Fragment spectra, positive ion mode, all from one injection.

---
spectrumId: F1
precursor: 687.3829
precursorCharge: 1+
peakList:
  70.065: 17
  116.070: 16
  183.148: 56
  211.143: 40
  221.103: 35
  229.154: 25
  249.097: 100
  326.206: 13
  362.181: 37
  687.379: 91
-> C33H51N8O8+; most likely C33H50N8O8 as [M+H]+. No structure assigned. Class: Polypeptides. Elutes at 5.0 min.

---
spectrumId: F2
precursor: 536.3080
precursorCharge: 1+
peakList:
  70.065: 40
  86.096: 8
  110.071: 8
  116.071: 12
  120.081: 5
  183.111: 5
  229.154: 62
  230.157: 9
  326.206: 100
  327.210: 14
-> Peaks explained: 326.206 C16H28N3O4+, 229.154 C11H21N2O3+, 116.071 C5H10NO2+, 110.071 C5H8N3+, 86.096 C5H12N+, 70.065 C4H8N+. C26H42N5O7+; most likely C26H41N5O7 as [M+H]+. No structure assigned. Class: Polypeptides. Elutes at 5.9 min.
Possible structures for C26H41N5O7 [M+H]+ (probability): CC(C)CC(NC(=O)C1CCCN1C(=O)C1CCCN1C(=O)C(NC(=O)C1CCC(=O)N1)C(C)C)C(=O)O (in silico): 0.08 | CCC(C)C(NC(=O)C1CCCN1C(=O)C1CCCN1C(=O)C(NC(=O)C1CCC(=O)N1)C(C)C)C(=O)O (in silico): 0.05 | other: 0.87

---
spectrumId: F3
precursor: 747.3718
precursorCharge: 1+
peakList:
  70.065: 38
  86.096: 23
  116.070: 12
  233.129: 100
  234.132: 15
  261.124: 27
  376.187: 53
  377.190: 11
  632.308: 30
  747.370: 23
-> C39H51N6O9+; most likely C39H50N6O9 as [M+H]+. No structure assigned. Class: Polypeptides. Elutes at 6.3 min.
Possible structures for C39H50N6O9 [M+H]+ (probability): CC(C)CC(NC(=O)C(Cc1ccccc1)NC(=O)C1CCC(=O)N1)C(=O)N1CCCC1C(=O)NC(Cc1ccc(O)cc1)C(=O)N1CCCC1C(=O)O (in silico): 0.16 | other: 0.84

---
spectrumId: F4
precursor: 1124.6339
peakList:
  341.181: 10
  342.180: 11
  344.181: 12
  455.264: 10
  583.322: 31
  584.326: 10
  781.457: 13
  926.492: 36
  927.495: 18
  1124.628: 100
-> Unassigned. Elutes at 5.8 min.

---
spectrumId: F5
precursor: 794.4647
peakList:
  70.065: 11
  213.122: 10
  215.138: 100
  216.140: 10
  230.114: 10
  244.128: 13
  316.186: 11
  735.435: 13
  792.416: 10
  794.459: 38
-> Unknown. Elutes at 5.9 min.

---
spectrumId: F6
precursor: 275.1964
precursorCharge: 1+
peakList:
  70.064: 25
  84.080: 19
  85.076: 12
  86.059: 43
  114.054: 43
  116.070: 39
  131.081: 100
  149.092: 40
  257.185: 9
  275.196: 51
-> C13H27N2O4+; most likely C13H26N2O4 as [M+H]+. No structure assigned. Class: Carboxylic acids and derivatives. Elutes at 5.1 min.
Possible structures for C13H26N2O4 [M+H]+ (probability): CCCCCCCC(=O)N(O)CCCC(N)C(=O)O (in silico): 0.13 | other: 0.87

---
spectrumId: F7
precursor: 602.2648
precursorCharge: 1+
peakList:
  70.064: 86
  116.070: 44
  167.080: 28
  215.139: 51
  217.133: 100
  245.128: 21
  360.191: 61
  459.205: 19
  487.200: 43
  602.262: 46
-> C29H40N5O7S+; most likely C29H39N5O7S as [M+H]+. No structure assigned. Elutes at 5.7 min.
Possible structures for C29H39N5O7S [M+H]+ (probability): CSCCC(NC(=O)C1CCC(=O)N1)C(=O)N1CCCC1C(=O)NC(Cc1ccccc1)C(=O)N1CCCC1C(=O)O (in silico): 0.17 | other: 0.83

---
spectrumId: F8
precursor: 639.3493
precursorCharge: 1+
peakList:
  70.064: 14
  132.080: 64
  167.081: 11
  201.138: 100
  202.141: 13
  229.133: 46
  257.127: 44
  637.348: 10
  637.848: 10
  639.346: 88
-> C33H47N6O7+; most likely C33H46N6O7 as [M+H]+. No structure assigned. Elutes at 5.3 min.

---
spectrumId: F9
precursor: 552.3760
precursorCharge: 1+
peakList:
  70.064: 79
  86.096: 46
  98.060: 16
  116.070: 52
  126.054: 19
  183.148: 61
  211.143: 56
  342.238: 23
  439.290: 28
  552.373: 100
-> C28H50N5O6+; most likely C28H49N5O6 as [M+H]+. No structure assigned. Elutes at 5.2 min.
Possible structures for C28H49N5O6 [M+H]+ (probability): CC(C)CC(N)C(=O)N1CCCC1C(=O)N1CCCC1C(=O)NC(CC(C)C)C(=O)NC(CC(C)C)C(=O)O: 0.13 | CCC(C)C(N)C(=O)N1CCCC1C(=O)NC(C(=O)N1CCCC1C(=O)NC(C(=O)O)C(C)CC)C(C)CC (in silico): 0.09 | other: 0.78

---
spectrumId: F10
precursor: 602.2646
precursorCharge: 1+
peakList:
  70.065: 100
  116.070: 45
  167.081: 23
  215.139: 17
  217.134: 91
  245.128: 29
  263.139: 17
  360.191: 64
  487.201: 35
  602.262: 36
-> C29H40N5O7S+; most likely C29H39N5O7S as [M+H]+. No structure assigned. Elutes at 5.9 min.
Possible structures for C29H39N5O7S [M+H]+ (probability): CSCCC(NC(=O)C1CCC(=O)N1)C(=O)N1CCCC1C(=O)NC(Cc1ccccc1)C(=O)N1CCCC1C(=O)O (in silico): 0.17 | other: 0.83

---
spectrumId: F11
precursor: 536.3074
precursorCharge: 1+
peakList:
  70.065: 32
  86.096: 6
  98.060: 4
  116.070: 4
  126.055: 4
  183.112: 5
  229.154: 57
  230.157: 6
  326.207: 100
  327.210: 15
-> C26H42N5O7+; most likely C26H41N5O7 as [M+H]+. No structure assigned. Elutes at 5.8 min.
Possible structures for C26H41N5O7 [M+H]+ (probability): CC(C)CC(NC(=O)C1CCCN1C(=O)C1CCCN1C(=O)C(NC(=O)C1CCC(=O)N1)C(C)C)C(=O)O (in silico): 0.08 | CCC(C)C(NC(=O)C1CCCN1C(=O)C1CCCN1C(=O)C(NC(=O)C1CCC(=O)N1)C(C)C)C(=O)O (in silico): 0.05 | other: 0.87

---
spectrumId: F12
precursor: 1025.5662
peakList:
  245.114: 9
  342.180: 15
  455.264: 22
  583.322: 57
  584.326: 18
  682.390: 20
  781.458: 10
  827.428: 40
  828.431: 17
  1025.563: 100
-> Unassigned. Elutes at 5.4 min.

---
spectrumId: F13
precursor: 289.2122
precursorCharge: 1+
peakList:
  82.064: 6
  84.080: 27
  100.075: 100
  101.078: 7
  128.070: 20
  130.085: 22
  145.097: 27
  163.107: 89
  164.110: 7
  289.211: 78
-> C14H29N2O4+; most likely C14H28N2O4 as [M+H]+. No structure assigned. Elutes at 5.5 min.

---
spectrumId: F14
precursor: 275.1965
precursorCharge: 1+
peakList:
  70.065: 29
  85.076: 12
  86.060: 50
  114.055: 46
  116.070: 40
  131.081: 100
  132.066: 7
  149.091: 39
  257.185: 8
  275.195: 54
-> Peaks explained: 131.081 C5H11N2O2+, 86.060 C4H8NO+. The ion is C13H27N2O4+. Elutes at 5.2 min.

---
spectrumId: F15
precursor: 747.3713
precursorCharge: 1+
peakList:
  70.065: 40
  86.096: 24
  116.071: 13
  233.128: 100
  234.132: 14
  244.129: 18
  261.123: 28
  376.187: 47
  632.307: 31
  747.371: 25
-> C39H51N6O9+; most likely C39H50N6O9 as [M+H]+. No structure assigned. Elutes at 6.1 min.
Possible structures for C39H50N6O9 [M+H]+ (probability): CC(C)CC(NC(=O)C(Cc1ccccc1)NC(=O)C1CCC(=O)N1)C(=O)N1CCCC1C(=O)NC(Cc1ccc(O)cc1)C(=O)N1CCCC1C(=O)O (in silico): 0.16 | other: 0.84

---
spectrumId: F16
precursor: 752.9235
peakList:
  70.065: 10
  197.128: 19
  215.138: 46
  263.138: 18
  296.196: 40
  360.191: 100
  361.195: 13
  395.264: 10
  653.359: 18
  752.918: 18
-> Unassigned. Elutes at 5.5 min.

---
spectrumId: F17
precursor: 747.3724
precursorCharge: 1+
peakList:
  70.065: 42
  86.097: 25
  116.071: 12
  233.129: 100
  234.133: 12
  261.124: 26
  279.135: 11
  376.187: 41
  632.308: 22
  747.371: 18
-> Peaks explained: 233.129 C13H17N2O2+, 70.065 C4H8N+. C39H51N6O9+; most likely C39H50N6O9 as [M+H]+. No structure assigned. Elutes at 6.2 min.
Possible structures for C39H50N6O9 [M+H]+ (probability): CC(C)CC(NC(=O)C(Cc1ccccc1)NC(=O)C1CCC(=O)N1)C(=O)N1CCCC1C(=O)NC(Cc1ccc(O)cc1)C(=O)N1CCCC1C(=O)O (in silico): 0.16 | other: 0.84

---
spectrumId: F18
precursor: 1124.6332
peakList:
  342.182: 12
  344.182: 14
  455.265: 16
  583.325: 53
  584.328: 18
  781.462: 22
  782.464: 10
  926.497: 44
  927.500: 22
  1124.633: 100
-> Unassigned. Elutes at 6.1 min.

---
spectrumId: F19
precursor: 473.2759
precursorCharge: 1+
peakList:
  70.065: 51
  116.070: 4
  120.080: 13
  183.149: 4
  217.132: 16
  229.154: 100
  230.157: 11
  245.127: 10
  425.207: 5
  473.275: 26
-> Peaks explained: 245.127 C14H17N2O2+, 229.154 C11H21N2O3+, 217.132 C13H17N2O+, 183.149 C10H19N2O+, 120.080 C8H10N+, 70.065 C4H8N+. C25H37N4O5+; most likely C25H36N4O5 as [M+H]+. No structure assigned. Elutes at 5.1 min.
Possible structures for C25H36N4O5 [M+H]+ (probability): CCC(C)C(NC(=O)C1CCCN1C(=O)C(Cc1ccccc1)NC(=O)C1CCCN1)C(=O)O (in silico): 0.16 | CC(C)CC(NC(=O)C1CCCN1C(=O)C(Cc1ccccc1)NC(=O)C1CCCN1)C(=O)O (in silico): 0.05 | other: 0.79

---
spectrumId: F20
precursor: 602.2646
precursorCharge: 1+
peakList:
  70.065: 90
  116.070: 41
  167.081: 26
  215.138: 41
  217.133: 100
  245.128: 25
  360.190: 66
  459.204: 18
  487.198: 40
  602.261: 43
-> Fragments: 245.128 C14H17N2O2+, 217.133 C13H17N2O+, 215.138 C10H19N2O3+, 167.081 C8H11N2O2+, 116.070 C5H10NO2+, 70.065 C4H8N+. C29H40N5O7S+; most likely C29H39N5O7S as [M+H]+. No structure assigned. Class: Polypeptides. Elutes at 5.7 min.
Possible structures for C29H39N5O7S [M+H]+ (probability): CSCCC(NC(=O)C1CCC(=O)N1)C(=O)N1CCCC1C(=O)NC(Cc1ccccc1)C(=O)N1CCCC1C(=O)O (in silico): 0.17 | other: 0.83

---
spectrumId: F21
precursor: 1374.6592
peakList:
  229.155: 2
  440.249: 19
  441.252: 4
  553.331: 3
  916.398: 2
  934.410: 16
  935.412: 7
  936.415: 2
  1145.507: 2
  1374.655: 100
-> Not annotated. Elutes at 5.7 min.

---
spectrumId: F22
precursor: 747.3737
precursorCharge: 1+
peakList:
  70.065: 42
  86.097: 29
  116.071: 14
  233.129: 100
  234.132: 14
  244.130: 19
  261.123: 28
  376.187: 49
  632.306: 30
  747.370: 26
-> Fragments: 632.306 C34H42N5O7+, 376.187 C19H26N3O5+, 233.129 C13H17N2O2+, 70.065 C4H8N+. C39H51N6O9+; most likely C39H50N6O9 as [M+H]+. No structure assigned. Elutes at 6.0 min.
Possible structures for C39H50N6O9 [M+H]+ (probability): CC(C)CC(NC(=O)C(Cc1ccccc1)NC(=O)C1CCC(=O)N1)C(=O)N1CCCC1C(=O)NC(Cc1ccc(O)cc1)C(=O)N1CCCC1C(=O)O (in silico): 0.16 | other: 0.84

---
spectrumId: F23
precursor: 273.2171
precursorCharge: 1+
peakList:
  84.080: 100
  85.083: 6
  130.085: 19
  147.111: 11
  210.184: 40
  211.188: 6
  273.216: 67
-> C14H29N2O3+; most likely C14H28N2O3 as [M+H]+. No structure assigned. Class: Carboxylic acids and derivatives. Elutes at 5.0 min.
Possible structures for C14H28N2O3 [M+H]+ (probability): N(6)-(Octanoyl)lysine, CCCCCCCC(=O)NCCCCC(N)C(=O)O: 0.30 | Lys-C8:0, CCCCCCCC(=O)NC(CCCCN)C(=O)O: 0.15 | other: 0.55

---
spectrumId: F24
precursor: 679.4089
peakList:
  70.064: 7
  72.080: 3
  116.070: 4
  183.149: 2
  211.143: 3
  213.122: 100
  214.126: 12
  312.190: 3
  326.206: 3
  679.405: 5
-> Unknown. Elutes at 5.4 min.

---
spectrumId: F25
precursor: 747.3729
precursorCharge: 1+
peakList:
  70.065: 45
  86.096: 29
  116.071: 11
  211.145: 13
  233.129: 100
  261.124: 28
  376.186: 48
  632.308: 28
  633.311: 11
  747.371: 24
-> C39H51N6O9+; most likely C39H50N6O9 as [M+H]+. No structure assigned. Elutes at 6.0 min.
Possible structures for C39H50N6O9 [M+H]+ (probability): CC(C)CC(NC(=O)C(Cc1ccccc1)NC(=O)C1CCC(=O)N1)C(=O)N1CCCC1C(=O)NC(Cc1ccc(O)cc1)C(=O)N1CCCC1C(=O)O (in silico): 0.16 | other: 0.84

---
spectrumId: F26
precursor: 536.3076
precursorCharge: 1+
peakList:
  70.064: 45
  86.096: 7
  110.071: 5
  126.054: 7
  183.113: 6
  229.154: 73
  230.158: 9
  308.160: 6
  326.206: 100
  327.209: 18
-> Fragments: 326.206 C16H28N3O4+, 229.154 C11H21N2O3+, 126.054 C6H8NO2+, 70.064 C4H8N+. C26H42N5O7+; most likely C26H41N5O7 as [M+H]+. No structure assigned. Elutes at 5.9 min.
Possible structures for C26H41N5O7 [M+H]+ (probability): CC(C)CC(NC(=O)C1CCCN1C(=O)C1CCCN1C(=O)C(NC(=O)C1CCC(=O)N1)C(C)C)C(=O)O (in silico): 0.08 | CCC(C)C(NC(=O)C1CCCN1C(=O)C1CCCN1C(=O)C(NC(=O)C1CCC(=O)N1)C(C)C)C(=O)O (in silico): 0.05 | other: 0.87

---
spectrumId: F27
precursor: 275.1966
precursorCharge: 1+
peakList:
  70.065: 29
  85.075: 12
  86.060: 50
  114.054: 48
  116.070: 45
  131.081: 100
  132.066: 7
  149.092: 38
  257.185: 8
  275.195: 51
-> C13H27N2O4+; most likely C13H26N2O4 as [M+H]+. No structure assigned. Elutes at 5.4 min.
Possible structures for C13H26N2O4 [M+H]+ (probability): CCCCCCCC(=O)N(O)CCCC(N)C(=O)O (in silico): 0.13 | other: 0.87

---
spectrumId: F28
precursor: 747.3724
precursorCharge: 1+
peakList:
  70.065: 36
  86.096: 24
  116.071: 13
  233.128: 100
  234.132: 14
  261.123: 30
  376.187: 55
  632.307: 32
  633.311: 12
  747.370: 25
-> Fragments: 632.307 C34H42N5O7+, 376.187 C19H26N3O5+, 233.128 C13H17N2O2+, 70.065 C4H8N+. C39H51N6O9+; most likely C39H50N6O9 as [M+H]+. No structure assigned. Elutes at 6.3 min.
Possible structures for C39H50N6O9 [M+H]+ (probability): CC(C)CC(NC(=O)C(Cc1ccccc1)NC(=O)C1CCC(=O)N1)C(=O)N1CCCC1C(=O)NC(Cc1ccc(O)cc1)C(=O)N1CCCC1C(=O)O (in silico): 0.16 | other: 0.84

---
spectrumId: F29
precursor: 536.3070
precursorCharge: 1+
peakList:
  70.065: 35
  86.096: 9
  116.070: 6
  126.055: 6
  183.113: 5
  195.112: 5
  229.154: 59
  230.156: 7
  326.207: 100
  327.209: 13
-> C26H42N5O7+; most likely C26H41N5O7 as [M+H]+. No structure assigned. Elutes at 5.8 min.
Possible structures for C26H41N5O7 [M+H]+ (probability): CC(C)CC(NC(=O)C1CCCN1C(=O)C1CCCN1C(=O)C(NC(=O)C1CCC(=O)N1)C(C)C)C(=O)O (in silico): 0.08 | CCC(C)C(NC(=O)C1CCCN1C(=O)C1CCCN1C(=O)C(NC(=O)C1CCC(=O)N1)C(C)C)C(=O)O (in silico): 0.05 | other: 0.87

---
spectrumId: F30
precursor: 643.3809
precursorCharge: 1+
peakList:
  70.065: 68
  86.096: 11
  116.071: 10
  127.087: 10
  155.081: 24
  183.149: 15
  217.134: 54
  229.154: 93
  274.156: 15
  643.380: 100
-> C33H51N6O7+; most likely C33H50N6O7 as [M+H]+. No structure assigned. Elutes at 5.9 min.

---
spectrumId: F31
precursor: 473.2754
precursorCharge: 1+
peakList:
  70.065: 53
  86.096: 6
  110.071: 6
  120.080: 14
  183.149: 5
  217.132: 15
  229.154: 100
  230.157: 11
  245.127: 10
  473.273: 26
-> C25H37N4O5+; most likely C25H36N4O5 as [M+H]+. No structure assigned. Elutes at 5.1 min.
Possible structures for C25H36N4O5 [M+H]+ (probability): CCC(C)C(NC(=O)C1CCCN1C(=O)C(Cc1ccccc1)NC(=O)C1CCCN1)C(=O)O (in silico): 0.16 | CC(C)CC(NC(=O)C1CCCN1C(=O)C(Cc1ccccc1)NC(=O)C1CCCN1)C(=O)O (in silico): 0.05 | other: 0.79

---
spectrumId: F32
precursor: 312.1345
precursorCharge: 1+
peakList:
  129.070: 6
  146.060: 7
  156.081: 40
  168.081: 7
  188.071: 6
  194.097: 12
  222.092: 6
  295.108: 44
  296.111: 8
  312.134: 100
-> The ion is C17H18N3O3+. Elutes at 6.0 min.

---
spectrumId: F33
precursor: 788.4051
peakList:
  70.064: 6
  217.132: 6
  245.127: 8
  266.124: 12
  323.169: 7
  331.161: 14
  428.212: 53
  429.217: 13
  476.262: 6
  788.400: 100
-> No confident match or formula. Elutes at 5.3 min.

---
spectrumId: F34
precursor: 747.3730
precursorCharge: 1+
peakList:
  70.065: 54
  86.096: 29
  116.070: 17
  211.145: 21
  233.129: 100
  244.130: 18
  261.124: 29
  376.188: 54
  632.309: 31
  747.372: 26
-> C39H51N6O9+; most likely C39H50N6O9 as [M+H]+. No structure assigned. Elutes at 5.9 min.
Possible structures for C39H50N6O9 [M+H]+ (probability): CC(C)CC(NC(=O)C(Cc1ccccc1)NC(=O)C1CCC(=O)N1)C(=O)N1CCCC1C(=O)NC(Cc1ccc(O)cc1)C(=O)N1CCCC1C(=O)O (in silico): 0.16 | other: 0.84

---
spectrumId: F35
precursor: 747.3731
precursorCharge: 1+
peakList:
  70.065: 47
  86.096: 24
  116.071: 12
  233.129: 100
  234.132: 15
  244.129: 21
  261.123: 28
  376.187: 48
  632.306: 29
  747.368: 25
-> C39H51N6O9+; most likely C39H50N6O9 as [M+H]+. No structure assigned. Class: Polypeptides. Elutes at 6.0 min.
Possible structures for C39H50N6O9 [M+H]+ (probability): CC(C)CC(NC(=O)C(Cc1ccccc1)NC(=O)C1CCC(=O)N1)C(=O)N1CCCC1C(=O)NC(Cc1ccc(O)cc1)C(=O)N1CCCC1C(=O)O (in silico): 0.16 | other: 0.84

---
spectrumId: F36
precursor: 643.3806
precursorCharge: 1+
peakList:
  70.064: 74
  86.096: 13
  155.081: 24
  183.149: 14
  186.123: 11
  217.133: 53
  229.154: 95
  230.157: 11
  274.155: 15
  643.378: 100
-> C33H51N6O7+; most likely C33H50N6O7 as [M+H]+. No structure assigned. Class: Polypeptides. Elutes at 5.9 min.

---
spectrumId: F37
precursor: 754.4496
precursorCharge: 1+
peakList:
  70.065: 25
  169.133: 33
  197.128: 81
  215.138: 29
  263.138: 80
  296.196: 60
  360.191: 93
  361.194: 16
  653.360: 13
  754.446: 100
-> C39H60N7O8+; most likely C39H59N7O8 as [M+H]+. No structure assigned. Elutes at 5.6 min.
Possible structures for C39H59N7O8 [M+H]+ (probability): CC(C)C(N)C(=O)N1CCCC1C(=O)NC(C(=O)NC(C(=O)N1CCCC1C(=O)N1CCCC1C(=O)NC(Cc1ccccc1)C(=O)O)C(C)C)C(C)C (in silico): 0.12 | other: 0.88

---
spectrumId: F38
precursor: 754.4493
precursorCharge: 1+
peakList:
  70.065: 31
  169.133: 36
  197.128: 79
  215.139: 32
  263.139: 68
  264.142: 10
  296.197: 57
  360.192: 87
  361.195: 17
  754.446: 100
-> Peaks explained: 296.197 C15H26N3O3+, 263.139 C14H19N2O3+, 215.139 C10H19N2O3+, 197.128 C10H17N2O2+, 169.133 C9H17N2O+, 70.065 C4H8N+. C39H60N7O8+; most likely C39H59N7O8 as [M+H]+. No structure assigned. Elutes at 5.6 min.
Possible structures for C39H59N7O8 [M+H]+ (probability): CC(C)C(N)C(=O)N1CCCC1C(=O)NC(C(=O)NC(C(=O)N1CCCC1C(=O)N1CCCC1C(=O)NC(Cc1ccccc1)C(=O)O)C(C)C)C(C)C (in silico): 0.12 | other: 0.88

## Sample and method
Sample origin: Burkholderia
MS platform: impact
Medium: LB
Time: 48 h
Extract: solid-phase extraction
Title: Burkholderia trimethoprim LB
Tags: Burkholderia, Trimethoprim
